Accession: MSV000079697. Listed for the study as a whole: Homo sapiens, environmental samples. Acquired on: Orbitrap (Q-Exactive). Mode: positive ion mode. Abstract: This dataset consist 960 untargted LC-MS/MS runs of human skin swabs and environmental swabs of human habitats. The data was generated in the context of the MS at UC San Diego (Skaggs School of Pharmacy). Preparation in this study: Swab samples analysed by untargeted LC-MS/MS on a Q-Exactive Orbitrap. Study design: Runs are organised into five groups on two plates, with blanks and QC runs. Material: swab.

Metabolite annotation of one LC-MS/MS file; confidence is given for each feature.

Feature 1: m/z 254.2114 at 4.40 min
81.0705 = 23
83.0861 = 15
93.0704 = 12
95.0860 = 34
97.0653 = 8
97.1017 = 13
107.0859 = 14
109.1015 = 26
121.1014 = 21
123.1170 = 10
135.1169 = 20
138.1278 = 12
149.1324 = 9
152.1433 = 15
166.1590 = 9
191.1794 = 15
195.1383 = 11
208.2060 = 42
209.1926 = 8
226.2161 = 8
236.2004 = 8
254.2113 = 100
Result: Composition C15H28NO2+; not identified further. Estimated probability 0.99.
Fragment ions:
- 81.0705 C6H9+
- 83.0861 C6H11+
- 93.0704 C7H9+
- 95.0860 C7H11+
- 97.0653 C6H9O+
- 97.1017 C7H13+
- 107.0859 C8H11+
- 109.1015 C8H13+
- 121.1014 C9H13+
- 123.1170 C9H15+
- 135.1169 C10H15+
- 138.1278 C9H16N+
- 149.1324 C11H17+
- 152.1433 C10H18N+
- 166.1590 C11H20N+ (C4H8O2 lost)
- 191.1794 C14H23+ (CH5NO2 lost)
- 195.1383 C12H19O2+ (C3H9N lost)
- 208.2060 C14H26N+ (CH2O2 lost)
- 226.2161 C14H28NO+ (CO lost)
- 236.2004 C15H26NO+ (H2O lost)
- 254.2113 precursor

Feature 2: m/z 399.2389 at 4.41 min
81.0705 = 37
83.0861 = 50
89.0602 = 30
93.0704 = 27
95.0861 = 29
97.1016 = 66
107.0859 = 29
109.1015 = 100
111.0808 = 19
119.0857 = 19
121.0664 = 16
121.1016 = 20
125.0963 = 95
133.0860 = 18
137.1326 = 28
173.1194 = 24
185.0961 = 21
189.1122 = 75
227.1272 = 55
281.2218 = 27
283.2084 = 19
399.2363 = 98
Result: Composition C21H35O7+; not identified further. Estimated probability 0.94.
Fragment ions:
- 81.0705 C6H9+
- 83.0861 C6H11+
- 89.0602 C4H9O2+
- 93.0704 C7H9+
- 95.0861 C7H11+
- 97.1016 C7H13+
- 107.0859 C8H11+
- 109.1015 C8H13+
- 111.0808 C7H11O+
- 119.0857 C9H11+
- 121.1016 C9H13+
- 125.0963 C8H13O+
- 137.1326 C10H17+
- 185.0961 C13H13O+
- 189.1122 C9H17O4+
- 227.1272 C12H19O4+
- 399.2363 precursor

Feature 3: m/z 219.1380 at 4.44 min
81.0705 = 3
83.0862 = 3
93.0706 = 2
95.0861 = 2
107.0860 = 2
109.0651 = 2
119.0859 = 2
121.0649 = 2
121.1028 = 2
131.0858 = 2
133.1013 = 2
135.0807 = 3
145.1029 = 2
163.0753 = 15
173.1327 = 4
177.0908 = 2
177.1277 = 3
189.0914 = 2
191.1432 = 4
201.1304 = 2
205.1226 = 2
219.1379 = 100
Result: Composition C14H19O2+; not identified further. Estimated probability 0.99.
Fragment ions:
- 81.0705 C6H9+
- 83.0862 C6H11+
- 93.0706 C7H9+
- 95.0861 C7H11+
- 107.0860 C8H11+
- 109.0651 C7H9O+
- 119.0859 C9H11+
- 121.0649 C8H9O+ (C6H10O lost)
- 131.0858 C10H11+ (C4H8O2 lost)
- 135.0807 C9H11O+ (C5H8O lost)
- 163.0753 C10H11O2+ (C4H8 lost)
- 173.1327 C13H17+ (CH2O2 lost)
- 177.0908 C11H13O2+ (C3H6 lost)
- 177.1277 C12H17O+ (C2H2O lost)
- 189.0914 C12H13O2+ (C2H6 lost)
- 191.1432 C13H19O+ (CO lost)
- 205.1226 C13H17O2+ (CH2 lost)
- 219.1379 precursor

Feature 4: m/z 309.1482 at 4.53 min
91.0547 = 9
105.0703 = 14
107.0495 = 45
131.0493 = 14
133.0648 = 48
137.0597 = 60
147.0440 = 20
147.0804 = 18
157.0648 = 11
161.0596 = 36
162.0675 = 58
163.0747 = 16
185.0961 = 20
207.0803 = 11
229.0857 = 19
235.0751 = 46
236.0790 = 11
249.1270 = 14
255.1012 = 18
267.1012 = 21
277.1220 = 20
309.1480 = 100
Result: Composition C20H21O3+; not identified further. Estimated probability 0.98.
Fragment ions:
- 91.0547 C7H7+
- 105.0703 C8H9+
- 107.0495 C7H7O+
- 131.0493 C9H7O+
- 133.0648 C9H9O+
- 137.0597 C8H9O2+
- 147.0440 C9H7O2+
- 147.0804 C10H11O+
- 157.0648 C11H9O+
- 161.0596 C10H9O2+
- 162.0675 C10H10O2+•
- 163.0747 C10H11O2+
- 185.0961 C13H13O+
- 207.0803 C15H11O+
- 229.0857 C14H13O3+ (C6H8 lost)
- 235.0751 C16H11O2+ (C4H10O lost)
- 249.1270 C18H17O+ (C2H4O2 lost)
- 255.1012 C16H15O3+ (C4H6 lost)
- 267.1012 C17H15O3+ (C3H6 lost)
- 277.1220 C19H17O2+ (CH4O lost)
- 309.1480 precursor

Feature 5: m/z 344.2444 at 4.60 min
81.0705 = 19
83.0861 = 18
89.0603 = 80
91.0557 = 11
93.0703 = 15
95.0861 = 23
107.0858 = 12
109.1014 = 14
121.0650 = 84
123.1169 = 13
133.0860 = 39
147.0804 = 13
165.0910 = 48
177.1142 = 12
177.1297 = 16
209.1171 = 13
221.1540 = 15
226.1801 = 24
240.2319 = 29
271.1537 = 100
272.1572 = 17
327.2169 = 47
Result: Composition C18H34NO5+; not identified further. Estimated probability 1.00.
Fragment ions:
- 81.0705 C6H9+
- 83.0861 C6H11+
- 93.0703 C7H9+
- 95.0861 C7H11+
- 107.0858 C8H11+
- 109.1014 C8H13+
- 121.0650 C8H9O+
- 123.1169 C9H15+
- 147.0804 C10H11O+
- 165.0910 C10H13O2+
- 226.1801 C13H24NO2+
- 240.2319 C15H30NO+
- 271.1537 C14H23O5+ (C4H11N lost)
- 327.2169 C18H31O5+ (NH3 lost)

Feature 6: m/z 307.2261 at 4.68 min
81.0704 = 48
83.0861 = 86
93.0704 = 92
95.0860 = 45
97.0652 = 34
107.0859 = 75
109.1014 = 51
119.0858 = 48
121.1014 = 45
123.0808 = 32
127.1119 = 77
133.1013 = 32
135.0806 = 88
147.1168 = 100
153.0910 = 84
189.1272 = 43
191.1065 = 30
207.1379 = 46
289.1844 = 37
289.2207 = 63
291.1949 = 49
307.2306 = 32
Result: Ion C19H31O3+, likely [M+H]+ of C19H30O3; structure open. Estimated probability 0.80.
Fragment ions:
- 81.0704 C6H9+
- 83.0861 C6H11+
- 93.0704 C7H9+
- 95.0860 C7H11+
- 97.0652 C6H9O+
- 107.0859 C8H11+
- 109.1014 C8H13+
- 119.0858 C9H11+
- 121.1014 C9H13+
- 123.0808 C8H11O+
- 127.1119 C8H15O+
- 135.0806 C9H11O+
- 147.1168 C11H15+
- 153.0910 C9H13O2+
- 189.1272 C13H17O+
- 191.1065 C12H15O2+
- 207.1379 C13H19O2+
- 291.1949 C18H27O3+ (CH4 lost)
- 307.2306 precursor

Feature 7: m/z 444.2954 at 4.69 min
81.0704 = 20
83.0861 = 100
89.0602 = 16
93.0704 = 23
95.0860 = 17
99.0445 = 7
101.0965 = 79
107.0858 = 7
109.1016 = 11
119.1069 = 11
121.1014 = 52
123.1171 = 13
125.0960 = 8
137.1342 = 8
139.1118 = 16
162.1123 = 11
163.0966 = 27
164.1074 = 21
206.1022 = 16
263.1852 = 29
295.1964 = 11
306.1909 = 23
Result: Ion C23H42NO7+, likely [M+H]+ of C23H41NO7; structure open. Estimated probability 0.83.
Fragment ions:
- 81.0704 C6H9+
- 83.0861 C6H11+
- 89.0602 C4H9O2+
- 93.0704 C7H9+
- 95.0860 C7H11+
- 99.0445 C5H7O2+
- 101.0965 C6H13O+
- 107.0858 C8H11+
- 109.1016 C8H13+
- 119.1069 C6H15O2+
- 121.1014 C9H13+
- 123.1171 C9H15+
- 125.0960 C8H13O+
- 139.1118 C9H15O+
- 162.1123 C7H16NO3+
- 163.0966 C7H15O4+
- 164.1074 C10H14NO+
- 206.1022 C8H16NO5+
- 263.1852 C13H27O5+
- 306.1909 C14H28NO6+

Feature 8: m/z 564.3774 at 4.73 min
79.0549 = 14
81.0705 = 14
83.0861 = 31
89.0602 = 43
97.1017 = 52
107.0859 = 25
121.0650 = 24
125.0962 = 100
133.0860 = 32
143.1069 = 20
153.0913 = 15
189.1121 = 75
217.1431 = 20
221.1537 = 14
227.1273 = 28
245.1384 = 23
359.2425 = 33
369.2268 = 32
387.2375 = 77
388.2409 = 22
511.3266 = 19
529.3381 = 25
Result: Ion C28H54NO10+, likely [M+NH4]+ of C28H50O10; structure open. Estimated probability 0.93.
Fragment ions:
- 79.0549 C6H7+
- 81.0705 C6H9+
- 83.0861 C6H11+
- 89.0602 C4H9O2+
- 97.1017 C7H13+
- 107.0859 C8H11+
- 121.0650 C8H9O+
- 125.0962 C8H13O+
- 143.1069 C8H15O2+
- 153.0913 C9H13O2+
- 189.1121 C9H17O4+
- 217.1431 C11H21O4+
- 221.1537 C14H21O2+
- 227.1273 C12H19O4+
- 245.1384 C12H21O5+
- 359.2425 C19H35O6+
- 387.2375 C20H35O7+
- 511.3266 C28H47O8+ (2 H2O + NH3 lost)
- 529.3381 C28H49O9+ (H2O + NH3 lost)

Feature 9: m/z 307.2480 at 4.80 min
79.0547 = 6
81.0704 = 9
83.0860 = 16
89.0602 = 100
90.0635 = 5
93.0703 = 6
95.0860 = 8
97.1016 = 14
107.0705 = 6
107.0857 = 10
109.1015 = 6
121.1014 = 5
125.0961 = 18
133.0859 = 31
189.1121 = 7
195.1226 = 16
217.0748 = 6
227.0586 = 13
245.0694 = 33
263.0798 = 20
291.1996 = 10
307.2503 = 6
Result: Ion C16H35O5+, likely [M+H]+ of C16H34O5; structure open. Estimated probability 0.94.
Fragment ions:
- 79.0547 C6H7+
- 81.0704 C6H9+
- 83.0860 C6H11+
- 89.0602 C4H9O2+
- 93.0703 C7H9+
- 95.0860 C7H11+
- 97.1016 C7H13+
- 107.0705 C4H11O3+
- 107.0857 C8H11+
- 109.1015 C8H13+
- 121.1014 C9H13+
- 125.0961 C8H13O+
- 195.1226 C8H19O5+
- 307.2503 precursor
Chance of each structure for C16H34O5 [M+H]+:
- 0.34 CCCCCCCCOCCOCCOCCOCCO
- 0.66 something else

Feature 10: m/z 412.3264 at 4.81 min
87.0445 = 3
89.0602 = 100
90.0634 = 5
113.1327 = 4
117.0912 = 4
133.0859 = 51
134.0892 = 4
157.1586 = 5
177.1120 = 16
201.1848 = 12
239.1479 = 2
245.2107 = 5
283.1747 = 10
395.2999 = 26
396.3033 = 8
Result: Ion C20H46NO7+, likely [M+NH4]+ of C20H42O7; structure open. Class: Organooxygen compounds. Estimated probability 0.99.
Fragment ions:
- 89.0602 C4H9O2+
- 157.1586 C10H21O+
- 177.1120 C8H17O4+
- 201.1848 C12H25O2+
- 283.1747 C12H27O7+
- 395.2999 C20H43O7+ (NH3 lost)
Chance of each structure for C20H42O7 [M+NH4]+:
- 0.38 CCCCCCCCOCCOCCOCCOCCOCCOCCO
- 0.04 CCCCC(CC)COCCOCCOCCOCCOCCOCCO
- 0.58 something else

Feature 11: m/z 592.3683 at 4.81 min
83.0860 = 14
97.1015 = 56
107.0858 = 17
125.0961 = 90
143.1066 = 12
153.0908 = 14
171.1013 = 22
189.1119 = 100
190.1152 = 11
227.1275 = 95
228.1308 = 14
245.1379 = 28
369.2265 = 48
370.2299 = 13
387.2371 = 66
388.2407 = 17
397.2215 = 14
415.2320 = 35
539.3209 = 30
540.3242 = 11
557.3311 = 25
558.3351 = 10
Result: Ion C29H54NO11+, likely [M+NH4]+ of C29H50O11; structure open. Estimated probability 1.00.
Fragment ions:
- 83.0860 C6H11+
- 97.1015 C7H13+
- 107.0858 C8H11+
- 125.0961 C8H13O+
- 143.1066 C8H15O2+
- 153.0908 C9H13O2+
- 171.1013 C9H15O3+
- 189.1119 C9H17O4+
- 227.1275 C12H19O4+
- 245.1379 C12H21O5+
- 369.2265 C20H33O6+
- 387.2371 C20H35O7+
- 415.2320 C21H35O8+
- 539.3209 C29H47O9+ (2 H2O + NH3 lost)
- 557.3311 C29H49O10+ (H2O + NH3 lost)

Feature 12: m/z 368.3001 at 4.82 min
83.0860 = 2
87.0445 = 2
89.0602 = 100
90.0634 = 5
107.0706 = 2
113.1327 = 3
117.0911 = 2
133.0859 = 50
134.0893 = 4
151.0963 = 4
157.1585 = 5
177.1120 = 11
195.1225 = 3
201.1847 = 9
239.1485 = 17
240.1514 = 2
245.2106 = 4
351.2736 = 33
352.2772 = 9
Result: Ion C18H42NO6+, likely [M+NH4]+ of C18H38O6; structure open. Class: Organooxygen compounds. Estimated probability 0.97.
Fragment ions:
- 89.0602 C4H9O2+
- 151.0963 C6H15O4+
- 157.1585 C10H21O+
- 177.1120 C8H17O4+
- 201.1847 C12H25O2+
- 239.1485 C10H23O6+
- 351.2736 C18H39O6+ (NH3 lost)
Chance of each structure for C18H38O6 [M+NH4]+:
- 0.29 3,6,9,12,15-Pentaoxatricosan-1-ol, CCCCCCCCOCCOCCOCCOCCOCCO
- 0.11 CCC(C)CCCCOCCOCCOCCOCCOCCO
- 0.60 something else

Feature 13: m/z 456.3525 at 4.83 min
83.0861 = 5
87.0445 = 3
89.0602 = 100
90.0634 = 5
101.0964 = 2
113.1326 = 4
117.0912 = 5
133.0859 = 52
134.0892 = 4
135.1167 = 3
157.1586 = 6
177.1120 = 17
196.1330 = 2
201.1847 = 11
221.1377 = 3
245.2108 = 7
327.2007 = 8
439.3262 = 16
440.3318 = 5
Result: Ion C22H50NO8+, likely [M+NH4]+ of C22H46O8; structure open. Class: Organooxygen compounds. Estimated probability 0.99.
Fragment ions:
- 83.0861 C6H11+
- 89.0602 C4H9O2+
- 113.1326 C8H17+
- 117.0912 C6H13O2+
- 157.1586 C10H21O+
- 177.1120 C8H17O4+
- 201.1847 C12H25O2+
- 245.2108 C14H29O3+
- 327.2007 C14H31O8+
- 439.3262 C22H47O8+ (NH3 lost)
Chance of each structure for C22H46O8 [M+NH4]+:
- 0.50 CCCCCCCCOCCOCCOCCOCCOCCOCCOCCO
- 0.07 CCCCC(CC)COCCOCCOCCOCCOCCOCCOCCO
- 0.43 something else

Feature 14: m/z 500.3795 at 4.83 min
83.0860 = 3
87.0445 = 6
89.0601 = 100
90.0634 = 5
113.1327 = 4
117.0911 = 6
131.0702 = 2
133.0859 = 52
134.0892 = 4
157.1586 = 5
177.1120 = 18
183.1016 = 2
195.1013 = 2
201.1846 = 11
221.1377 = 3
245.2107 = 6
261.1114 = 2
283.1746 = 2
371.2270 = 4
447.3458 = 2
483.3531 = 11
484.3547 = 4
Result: Ion C24H54NO9+, likely [M+NH4]+ of C24H50O9; structure open. Class: Organooxygen compounds. Estimated probability 0.97.
Fragment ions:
- 87.0445 C4H7O2+
- 89.0601 C4H9O2+
- 117.0911 C6H13O2+
- 157.1586 C10H21O+
- 177.1120 C8H17O4+
- 201.1846 C12H25O2+
- 245.2107 C14H29O3+
- 371.2270 C16H35O9+
- 483.3531 C24H51O9+ (NH3 lost)
Chance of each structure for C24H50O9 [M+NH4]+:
- 0.37 CCCCCCCCOCCOCCOCCOCCOCCOCCOCCOCCO
- 0.63 something else

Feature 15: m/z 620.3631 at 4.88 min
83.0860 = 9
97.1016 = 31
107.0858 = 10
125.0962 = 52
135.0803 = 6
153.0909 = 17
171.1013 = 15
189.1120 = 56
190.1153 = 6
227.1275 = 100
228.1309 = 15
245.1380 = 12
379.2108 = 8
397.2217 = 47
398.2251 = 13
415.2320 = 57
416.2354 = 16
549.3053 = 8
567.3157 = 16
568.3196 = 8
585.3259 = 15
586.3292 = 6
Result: Best ion formula, uncertain: C30H54NO12+.
Fragment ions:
- 83.0860 C6H11+
- 97.1016 C7H13+
- 107.0858 C8H11+
- 125.0962 C8H13O+
- 135.0803 C9H11O+
- 153.0909 C9H13O2+
- 171.1013 C9H15O3+
- 189.1120 C9H17O4+
- 227.1275 C12H19O4+
- 245.1380 C12H21O5+
- 397.2217 C21H33O7+
- 415.2320 C21H35O8+
- 549.3053 C30H45O9+ (H9NO3 lost)
- 567.3157 C30H47O10+ (2 H2O + NH3 lost)
- 585.3259 C30H49O11+ (H2O + NH3 lost)

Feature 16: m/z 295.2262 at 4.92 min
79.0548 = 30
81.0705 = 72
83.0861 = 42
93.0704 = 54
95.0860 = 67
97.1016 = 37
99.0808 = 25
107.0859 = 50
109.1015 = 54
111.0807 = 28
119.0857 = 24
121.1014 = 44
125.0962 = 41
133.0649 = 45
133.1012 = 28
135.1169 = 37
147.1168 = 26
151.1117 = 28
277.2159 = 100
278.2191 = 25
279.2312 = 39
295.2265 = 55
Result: Composition C18H31O3+; not identified further. Estimated probability 1.00.
Fragment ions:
- 79.0548 C6H7+
- 81.0705 C6H9+
- 83.0861 C6H11+
- 93.0704 C7H9+
- 95.0860 C7H11+
- 97.1016 C7H13+
- 99.0808 C6H11O+
- 107.0859 C8H11+
- 109.1015 C8H13+
- 111.0807 C7H11O+
- 119.0857 C9H11+
- 121.1014 C9H13+
- 125.0962 C8H13O+
- 133.0649 C9H9O+
- 135.1169 C10H15+
- 147.1168 C11H15+
- 151.1117 C10H15O+
- 277.2159 C18H29O2+ (H2O lost)
- 295.2265 precursor

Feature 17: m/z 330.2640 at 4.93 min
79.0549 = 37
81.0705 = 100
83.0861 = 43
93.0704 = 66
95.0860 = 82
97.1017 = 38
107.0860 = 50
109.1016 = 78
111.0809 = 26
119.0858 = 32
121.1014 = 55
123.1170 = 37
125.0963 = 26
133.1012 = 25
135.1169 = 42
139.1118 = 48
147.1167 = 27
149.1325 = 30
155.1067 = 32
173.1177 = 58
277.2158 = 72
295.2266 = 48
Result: Composition C18H36NO4+; not identified further. Estimated probability 1.00.
Fragment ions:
- 79.0549 C6H7+
- 81.0705 C6H9+
- 83.0861 C6H11+
- 93.0704 C7H9+
- 95.0860 C7H11+
- 97.1017 C7H13+
- 107.0860 C8H11+
- 109.1016 C8H13+
- 111.0809 C7H11O+
- 119.0858 C9H11+
- 121.1014 C9H13+
- 123.1170 C9H15+
- 125.0963 C8H13O+
- 135.1169 C10H15+
- 139.1118 C9H15O+
- 147.1167 C11H15+
- 149.1325 C11H17+
- 155.1067 C9H15O2+
- 173.1177 C9H17O3+
- 277.2158 C18H29O2+ (2 H2O + NH3 lost)
- 295.2266 C18H31O3+ (H2O + NH3 lost)

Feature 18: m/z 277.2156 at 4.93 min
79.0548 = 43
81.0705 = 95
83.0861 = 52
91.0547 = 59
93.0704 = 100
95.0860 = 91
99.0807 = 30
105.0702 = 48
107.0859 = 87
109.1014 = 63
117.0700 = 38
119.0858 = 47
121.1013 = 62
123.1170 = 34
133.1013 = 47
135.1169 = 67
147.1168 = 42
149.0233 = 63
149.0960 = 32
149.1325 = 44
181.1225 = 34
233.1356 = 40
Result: Tentative: FA 18:4 (C18H28O2, [M+H]+). Belongs to fatty acid. Co-elutes with 16, which gives this ion as a fragment: possibly formed in the source.
Fragment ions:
- 79.0548 C6H7+
- 81.0705 C6H9+
- 83.0861 C6H11+
- 91.0547 C7H7+
- 93.0704 C7H9+
- 95.0860 C7H11+
- 99.0807 C6H11O+
- 105.0702 C8H9+
- 107.0859 C8H11+
- 109.1014 C8H13+
- 117.0700 C9H9+
- 119.0858 C9H11+
- 121.1013 C9H13+
- 123.1170 C9H15+
- 135.1169 C10H15+
- 147.1168 C11H15+
- 149.0960 C10H13O+
- 149.1325 C11H17+

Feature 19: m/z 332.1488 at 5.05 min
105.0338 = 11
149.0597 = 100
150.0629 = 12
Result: [M+NH4]+ of C18H18O5: Diethylene glycol dibenzoate, O=C(OCCOCCOC(=O)c1ccccc1)c1ccccc1. Class: Benzene and substituted derivatives. Estimated probability 0.97.
Fragment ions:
- 105.0338 C7H5O+ benzoyl
- 149.0597 C9H9O2+
Chance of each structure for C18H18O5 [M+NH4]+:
- 0.97 Diethylene glycol dibenzoate, O=C(OCCOCCOC(=O)c1ccccc1)c1ccccc1
- 0.03 something else

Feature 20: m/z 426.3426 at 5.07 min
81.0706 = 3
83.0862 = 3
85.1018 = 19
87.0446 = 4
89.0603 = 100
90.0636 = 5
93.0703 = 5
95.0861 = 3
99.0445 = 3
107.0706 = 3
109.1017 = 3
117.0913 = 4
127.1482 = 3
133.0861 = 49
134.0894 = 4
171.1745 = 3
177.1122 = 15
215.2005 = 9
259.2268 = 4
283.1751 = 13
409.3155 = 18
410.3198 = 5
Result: Ion C21H48NO7+, likely [M+NH4]+ of C21H44O7; structure open. Class: Organooxygen compounds. Estimated probability 1.00.
Fragment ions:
- 85.1018 C6H13+
- 89.0603 C4H9O2+
- 93.0703 C7H9+
- 177.1122 C8H17O4+
- 215.2005 C13H27O2+
- 283.1751 C12H27O7+
- 409.3155 C21H45O7+ (NH3 lost)
Chance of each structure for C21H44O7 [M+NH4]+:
- 0.49 CCCCCCCCCOCCOCCOCCOCCOCCOCCO
- 0.51 something else

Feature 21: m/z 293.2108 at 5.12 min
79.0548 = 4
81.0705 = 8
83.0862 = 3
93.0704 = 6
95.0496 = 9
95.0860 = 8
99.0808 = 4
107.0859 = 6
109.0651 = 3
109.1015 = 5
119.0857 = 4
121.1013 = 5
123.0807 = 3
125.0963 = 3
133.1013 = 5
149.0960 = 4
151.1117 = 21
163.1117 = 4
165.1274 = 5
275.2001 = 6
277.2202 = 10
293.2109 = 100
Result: Composition C18H29O3+; not identified further. Class: Fatty Acyls. Estimated probability 1.00.
Fragment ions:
- 79.0548 C6H7+
- 81.0705 C6H9+
- 83.0862 C6H11+
- 93.0704 C7H9+
- 95.0496 C6H7O+
- 95.0860 C7H11+
- 99.0808 C6H11O+
- 107.0859 C8H11+
- 109.0651 C7H9O+
- 109.1015 C8H13+
- 119.0857 C9H11+
- 121.1013 C9H13+
- 123.0807 C8H11O+
- 125.0963 C8H13O+
- 149.0960 C10H13O+
- 151.1117 C10H15O+
- 163.1117 C11H15O+
- 165.1274 C11H17O+
- 275.2001 C18H27O2+ (H2O lost)
- 293.2109 precursor

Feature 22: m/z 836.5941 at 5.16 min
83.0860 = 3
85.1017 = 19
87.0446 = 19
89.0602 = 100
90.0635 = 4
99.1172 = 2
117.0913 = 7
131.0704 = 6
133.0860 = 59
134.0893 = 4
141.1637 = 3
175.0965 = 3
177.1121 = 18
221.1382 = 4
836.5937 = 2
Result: Ion C40H86NO16+, likely [M+NH4]+ of C40H82O16; structure open. Class: Organooxygen compounds. Estimated probability 0.99.
Fragment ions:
- 85.1017 C6H13+
- 87.0446 C4H7O2+
- 89.0602 C4H9O2+
- 117.0913 C6H13O2+
- 131.0704 C6H11O3+
- 177.1121 C8H17O4+
- 221.1382 C10H21O5+
- 836.5937 precursor
Chance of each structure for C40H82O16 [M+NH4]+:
- 0.43 CCCCCCCCCCOCCOCCOCCOCCOCCOCCOCCOCCOCCOCCOCCOCCOCCOCCOCCO
- 0.57 something else

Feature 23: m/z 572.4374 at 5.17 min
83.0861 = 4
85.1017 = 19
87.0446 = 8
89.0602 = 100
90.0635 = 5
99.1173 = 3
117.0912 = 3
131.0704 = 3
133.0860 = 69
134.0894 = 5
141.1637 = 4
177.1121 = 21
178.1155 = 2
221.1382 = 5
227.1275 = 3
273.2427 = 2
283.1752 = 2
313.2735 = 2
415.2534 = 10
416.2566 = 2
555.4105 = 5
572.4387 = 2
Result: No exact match. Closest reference: Polidocanol, CCCCCCCCCCCCOCCOCCOCCOCCOCCOCCOCCOCCOCCO ([M+NH4]+ 600.4681), shifted by -28.0313 (-C2H4). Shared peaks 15, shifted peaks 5. Ion C28H62NO10+, neutral C28H58O10. The scaffold is a hypothesis.
Fragment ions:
- 83.0861 C6H11+
- 85.1017 C6H13+
- 87.0446 C4H7O2+
- 89.0602 C4H9O2+
- 99.1173 C7H15+
- 117.0912 C6H13O2+
- 131.0704 C6H11O3+
- 141.1637 C10H21+
- 177.1121 C8H17O4+
- 221.1382 C10H21O5+
- 273.2427 C16H33O3+
- 283.1752 C12H27O7+
- 415.2534 C18H39O10+
- 555.4105 C28H59O10+ (NH3 lost)
- 572.4387 precursor

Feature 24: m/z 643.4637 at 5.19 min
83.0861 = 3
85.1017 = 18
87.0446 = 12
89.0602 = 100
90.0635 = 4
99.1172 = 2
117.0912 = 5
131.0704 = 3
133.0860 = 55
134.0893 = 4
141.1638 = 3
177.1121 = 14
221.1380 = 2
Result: Composition C32H67O12+; not identified further. Class: Organooxygen compounds. Estimated probability 0.98.
Fragment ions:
- 85.1017 C6H13+
- 87.0446 C4H7O2+
- 89.0602 C4H9O2+
- 117.0912 C6H13O2+
- 177.1121 C8H17O4+

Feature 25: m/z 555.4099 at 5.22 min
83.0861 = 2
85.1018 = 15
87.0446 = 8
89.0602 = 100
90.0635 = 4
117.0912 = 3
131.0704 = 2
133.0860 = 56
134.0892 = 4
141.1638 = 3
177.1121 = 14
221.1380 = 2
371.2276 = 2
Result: Composition C28H59O10+; not identified further. Class: Organooxygen compounds. Estimated probability 1.00.
Fragment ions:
- 85.1018 C6H13+
- 87.0446 C4H7O2+
- 89.0602 C4H9O2+
- 177.1121 C8H17O4+
